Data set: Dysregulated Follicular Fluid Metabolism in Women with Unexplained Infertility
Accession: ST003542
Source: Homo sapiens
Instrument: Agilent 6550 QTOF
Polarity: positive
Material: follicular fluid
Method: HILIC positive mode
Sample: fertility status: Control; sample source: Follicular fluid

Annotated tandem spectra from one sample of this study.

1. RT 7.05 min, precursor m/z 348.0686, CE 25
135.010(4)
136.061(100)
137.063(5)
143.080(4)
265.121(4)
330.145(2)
Unassigned.

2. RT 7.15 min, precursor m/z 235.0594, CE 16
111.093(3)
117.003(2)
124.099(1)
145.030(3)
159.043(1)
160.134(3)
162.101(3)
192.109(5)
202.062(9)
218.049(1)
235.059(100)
No annotation.

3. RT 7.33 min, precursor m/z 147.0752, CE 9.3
101.014(8)
101.068(21)
102.054(5) (C4H8NO2+ (loss of CH3NO))
105.952(15)
119.015(6)
128.048(8)
129.101(8)
130.048(100) (C5H8NO3+ (loss of NH3))
130.082(7)
130.133(6)
147.074(11) (precursor)
Composition C5H11N2O3+; not identified further. Another ion of the same compound would help confirm this. (p = 0.94)

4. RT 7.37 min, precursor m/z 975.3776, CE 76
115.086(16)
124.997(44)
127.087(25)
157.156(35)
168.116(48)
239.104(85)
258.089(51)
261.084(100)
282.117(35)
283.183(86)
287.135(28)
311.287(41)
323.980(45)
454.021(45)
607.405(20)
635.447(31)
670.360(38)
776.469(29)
Not annotated.

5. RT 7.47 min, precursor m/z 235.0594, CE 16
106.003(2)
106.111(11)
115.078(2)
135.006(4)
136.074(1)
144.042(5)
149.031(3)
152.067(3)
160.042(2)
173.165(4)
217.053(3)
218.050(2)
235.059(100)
Unassigned.

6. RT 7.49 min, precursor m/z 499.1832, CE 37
100.075(9) (C5H10NO+)
102.054(9) (C4H8NO2+)
113.106(19) (C6H13N2+)
115.085(17) (C5H11N2O+)
126.099(11) (C4H13N3Na+)
129.101(14) (C6H13N2O+)
135.010(10) (C4H7O3S+)
143.080(25) (C6H11N2O2+)
146.078(9)
154.133(9) (C8H16N3+)
157.097(10)
202.086(15) (C7H17NNaO2S+)
238.110(21) (C9H20NO4S+)
261.086(100)
262.089(11)
268.098(9) (C13H18NO3S+)
281.152(12) (C14H26NaO2S+)
309.147(9)
Composition C16H36N4NaO8S2+; not identified further. Another ion of the same compound would help confirm this. (p = 0.94)

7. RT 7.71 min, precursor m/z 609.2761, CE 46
115.085(12) (C5H11N2O+)
119.009(5)
143.077(9)
144.080(8) (C10H10N+)
160.072(5)
162.092(5)
169.095(10) (C8H13N2O2+)
174.090(60) (C11H12NO+)
192.098(11)
195.063(100) (C10H11O4+)
212.138(6)
238.106(6) (C12H16NO4+)
238.120(6) (C16H16NO+)
266.101(5)
365.180(11) (C19H27NO6+•)
369.252(5)
397.210(7)
448.193(9) (C23H30NO8+)
[M+H]+ of C33H40N2O9: Reserpine, COC(=O)C1C2CC3c4[nH]c5cc(OC)ccc5c4CCN3CC2CC(OC(=O)c2cc(OC)c(OC)c(OC)c2)C1OC, or an isomer much like it. (p = 0.92).
Candidates for C33H40N2O9 [M+H]+, with the chance of each: Reserpine, COC(=O)C1C2CC3c4[nH]c5cc(OC)ccc5c4CCN3CC2CC(OC(=O)c2cc(OC)c(OC)c(OC)c2)C1OC 43%; Methoserpidine, COC(=O)C1C2CC3c4[nH]c5ccc(OC)cc5c4CCN3CC2CC(OC(=O)c2cc(OC)c(OC)c(OC)c2)C1OC 9%; something else 48%

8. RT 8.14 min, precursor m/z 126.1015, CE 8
109.076(1)
110.070(1) (C5H8N3+ (loss of CH4))
126.101(100) (precursor)
Ion C6H12N3+, likely [M+H]+ of C6H11N3; structure open. (p = 0.93).
Candidates for C6H11N3 [M+H]+, with the chance of each: 4-Methylhistamine, Cc1[nH]cnc1CCN 5%; 1-Methylhistamine, Cn1cnc(CCN)c1 5%; something else 90%

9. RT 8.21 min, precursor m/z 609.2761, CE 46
121.061(6)
135.077(7)
143.078(8)
155.080(8) (C7H11N2O2+)
167.065(6) (C4H11N2O5+)
174.089(56)
186.088(8)
188.106(6) (C12H14NO+)
192.099(9)
195.063(100) (C10H11O4+)
228.152(4)
236.124(9)
238.106(8) (C12H16NO4+)
265.125(7) (C11H21O7+)
283.173(7) (C12H27O7+)
365.181(8)
395.191(5)
448.191(6)
[M+H]+ of C33H40N2O9: Reserpine, COC(=O)C1C2CC3c4[nH]c5cc(OC)ccc5c4CCN3CC2CC(OC(=O)c2cc(OC)c(OC)c(OC)c2)C1OC, or an isomer much like it. Class: Corynanthean-type alkaloids. (p = 0.94).
Candidates for C33H40N2O9 [M+H]+, with the chance of each: Reserpine, COC(=O)C1C2CC3c4[nH]c5cc(OC)ccc5c4CCN3CC2CC(OC(=O)c2cc(OC)c(OC)c(OC)c2)C1OC 44%; Methoserpidine, COC(=O)C1C2CC3c4[nH]c5ccc(OC)cc5c4CCN3CC2CC(OC(=O)c2cc(OC)c(OC)c(OC)c2)C1OC 9%; something else 47%

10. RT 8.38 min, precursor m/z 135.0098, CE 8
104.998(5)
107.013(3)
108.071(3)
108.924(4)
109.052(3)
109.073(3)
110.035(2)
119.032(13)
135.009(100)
Unassigned.

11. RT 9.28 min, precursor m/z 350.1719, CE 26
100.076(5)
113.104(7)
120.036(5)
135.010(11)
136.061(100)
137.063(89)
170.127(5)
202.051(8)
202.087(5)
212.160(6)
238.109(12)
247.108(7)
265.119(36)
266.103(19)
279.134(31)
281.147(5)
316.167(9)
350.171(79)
No annotation.

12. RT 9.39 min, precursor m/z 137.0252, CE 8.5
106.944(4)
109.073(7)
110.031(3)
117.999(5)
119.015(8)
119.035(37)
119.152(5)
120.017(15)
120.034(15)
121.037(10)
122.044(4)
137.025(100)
Unknown.

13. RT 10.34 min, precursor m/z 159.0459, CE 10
101.004(5) (C4H5OS+ (loss of C3H6O))
102.981(3)
103.020(28) (C4H7OS+ (loss of C3H4O))
104.026(4)
112.109(2)
113.003(17)
114.094(3)
115.020(8) (C5H7OS+ (loss of C2H4O))
116.999(33) (C4H5O2S+ (loss of C3H6))
118.014(3)
127.018(5)
129.032(7)
129.876(3)
131.014(16)
131.051(6) (C6H11OS+ (loss of CO))
141.036(8) (C7H9OS+ (loss of H2O))
142.094(13)
159.045(100) (precursor)
Composition C7H11O2S+; not identified further. May be an in-source fragment. (p = 0.91)

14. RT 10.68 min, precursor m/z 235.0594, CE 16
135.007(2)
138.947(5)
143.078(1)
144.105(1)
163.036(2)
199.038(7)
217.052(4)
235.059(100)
Unknown.

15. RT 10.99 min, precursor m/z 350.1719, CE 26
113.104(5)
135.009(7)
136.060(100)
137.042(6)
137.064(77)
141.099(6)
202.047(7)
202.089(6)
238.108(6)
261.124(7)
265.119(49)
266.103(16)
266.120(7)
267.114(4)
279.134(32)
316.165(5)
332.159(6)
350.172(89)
Unknown.

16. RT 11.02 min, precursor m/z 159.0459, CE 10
101.004(15) (C4H5OS+ (loss of C3H6O))
102.004(4)
103.019(8)
104.998(6)
111.024(8)
113.004(22) (C5H5OS+ (loss of C2H6O))
115.020(13) (C5H7OS+ (loss of C2H4O))
116.025(5)
117.000(52) (C4H5O2S+ (loss of C3H6))
117.997(9)
127.022(4)
129.035(8) (C6H9OS+ (loss of CH2O))
131.014(26)
131.052(4) (C6H11OS+ (loss of CO))
132.016(6)
141.034(19)
142.094(6)
159.046(100) (precursor)
Composition C7H11O2S+; not identified further. May be an in-source fragment. (p = 0.92)

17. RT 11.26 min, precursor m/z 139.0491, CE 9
110.079(3)
111.078(1)
120.017(2)
121.038(37) (C6H5N2O+ (loss of H2O))
121.062(1)
122.039(3)
125.049(2)
125.091(5)
139.049(100) (precursor)
Ion C6H7N2O2+, likely [M+H]+ of C6H6N2O2; structure open. (p = 0.92).
Candidates for C6H6N2O2 [M+H]+, with the chance of each: Nicoxamat, O=C(NO)c1cccnc1 30%; Urocanic acid, O=C(O)C=Cc1cnc[nH]1 8%; 2-aminonicotinic acid, Nc1ncccc1C(=O)O 4%; something else 58%

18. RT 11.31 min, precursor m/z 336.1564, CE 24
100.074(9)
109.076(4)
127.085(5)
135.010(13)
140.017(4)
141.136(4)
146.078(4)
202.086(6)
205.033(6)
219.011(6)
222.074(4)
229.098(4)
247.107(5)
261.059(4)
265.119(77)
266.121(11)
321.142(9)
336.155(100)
Unknown.

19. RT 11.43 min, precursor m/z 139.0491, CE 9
111.086(3)
112.038(2) (C5H6NO2+ (loss of HCN))
121.039(31) (C6H5N2O+ (loss of H2O))
122.020(2)
122.040(1)
124.942(2)
139.048(100) (precursor)
Ion C6H7N2O2+, likely [M+H]+ of C6H6N2O2; structure open. (p = 0.96).
Candidates for C6H6N2O2 [M+H]+, with the chance of each: 6-aminonicotinic acid, Nc1ccc(C(=O)O)cn1 29%; 2-aminonicotinic acid, Nc1ncccc1C(=O)O 13%; 1H-1,3-diazepine-5-carboxylic acid, O=C(O)C1=CN=CNC=C1 7%; Urocanic acid, O=C(O)C=Cc1cnc[nH]1 6%; 1H-diazepine-4-carboxylic acid, O=C(O)C1=CC=CNN=C1 4%; something else 41%

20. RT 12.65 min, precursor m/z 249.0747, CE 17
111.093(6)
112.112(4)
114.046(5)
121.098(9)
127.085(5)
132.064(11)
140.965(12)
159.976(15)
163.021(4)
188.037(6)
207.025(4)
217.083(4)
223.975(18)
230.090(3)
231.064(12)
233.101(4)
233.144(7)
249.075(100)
Unassigned.

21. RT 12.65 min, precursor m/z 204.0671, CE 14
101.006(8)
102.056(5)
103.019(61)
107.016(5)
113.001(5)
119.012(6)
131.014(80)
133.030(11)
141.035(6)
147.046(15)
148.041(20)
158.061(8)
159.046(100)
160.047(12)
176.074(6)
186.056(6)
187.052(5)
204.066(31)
No confident match or formula.

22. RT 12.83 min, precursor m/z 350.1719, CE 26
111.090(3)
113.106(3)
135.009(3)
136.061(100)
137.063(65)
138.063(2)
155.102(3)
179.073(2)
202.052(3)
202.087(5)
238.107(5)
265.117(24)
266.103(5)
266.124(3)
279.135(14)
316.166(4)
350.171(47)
No confident match or formula.

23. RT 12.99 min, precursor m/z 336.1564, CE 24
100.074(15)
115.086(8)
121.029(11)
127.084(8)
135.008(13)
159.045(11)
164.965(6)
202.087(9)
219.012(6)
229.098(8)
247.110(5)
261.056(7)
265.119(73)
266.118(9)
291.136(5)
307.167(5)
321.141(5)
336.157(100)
Unknown.

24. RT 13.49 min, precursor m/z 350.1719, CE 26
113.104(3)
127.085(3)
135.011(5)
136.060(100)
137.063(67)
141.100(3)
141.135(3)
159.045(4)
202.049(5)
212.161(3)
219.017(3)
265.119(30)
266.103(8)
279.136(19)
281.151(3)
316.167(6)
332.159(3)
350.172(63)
Unknown.

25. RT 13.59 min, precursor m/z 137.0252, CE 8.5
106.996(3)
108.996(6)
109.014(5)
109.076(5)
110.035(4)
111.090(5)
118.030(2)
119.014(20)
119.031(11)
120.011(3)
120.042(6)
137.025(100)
Unknown.

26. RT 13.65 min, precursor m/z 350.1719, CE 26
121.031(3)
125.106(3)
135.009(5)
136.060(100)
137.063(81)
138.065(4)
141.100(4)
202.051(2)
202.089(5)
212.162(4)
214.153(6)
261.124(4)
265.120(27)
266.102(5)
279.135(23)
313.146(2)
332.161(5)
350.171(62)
No confident match or formula.

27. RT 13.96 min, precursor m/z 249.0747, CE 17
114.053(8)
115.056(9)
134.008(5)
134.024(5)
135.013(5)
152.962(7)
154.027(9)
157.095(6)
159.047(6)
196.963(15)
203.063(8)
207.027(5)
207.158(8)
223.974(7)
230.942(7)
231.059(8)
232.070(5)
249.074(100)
Unknown.

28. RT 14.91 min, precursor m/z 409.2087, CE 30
100.074(11)
113.106(8) (C6H13N2+)
121.030(10)
125.106(6) (C7H13N2+)
126.078(8)
127.085(20) (C6H11N2O+)
135.009(9)
136.009(6)
143.079(25)
155.080(100)
155.115(11)
156.084(7)
198.122(21) (C9H16N3O2+)
202.088(17)
238.110(8)
266.104(25) (C13H17ClN3O+)
321.143(9)
407.200(15)
Formula C19H29ClN6O2 ([M+H]+), rings plus double bonds: 8. No structure assigned.

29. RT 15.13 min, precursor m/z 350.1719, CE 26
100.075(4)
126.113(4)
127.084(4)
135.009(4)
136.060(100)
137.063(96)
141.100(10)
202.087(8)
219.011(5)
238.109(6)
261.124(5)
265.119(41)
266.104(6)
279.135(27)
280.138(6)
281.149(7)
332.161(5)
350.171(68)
Unknown.
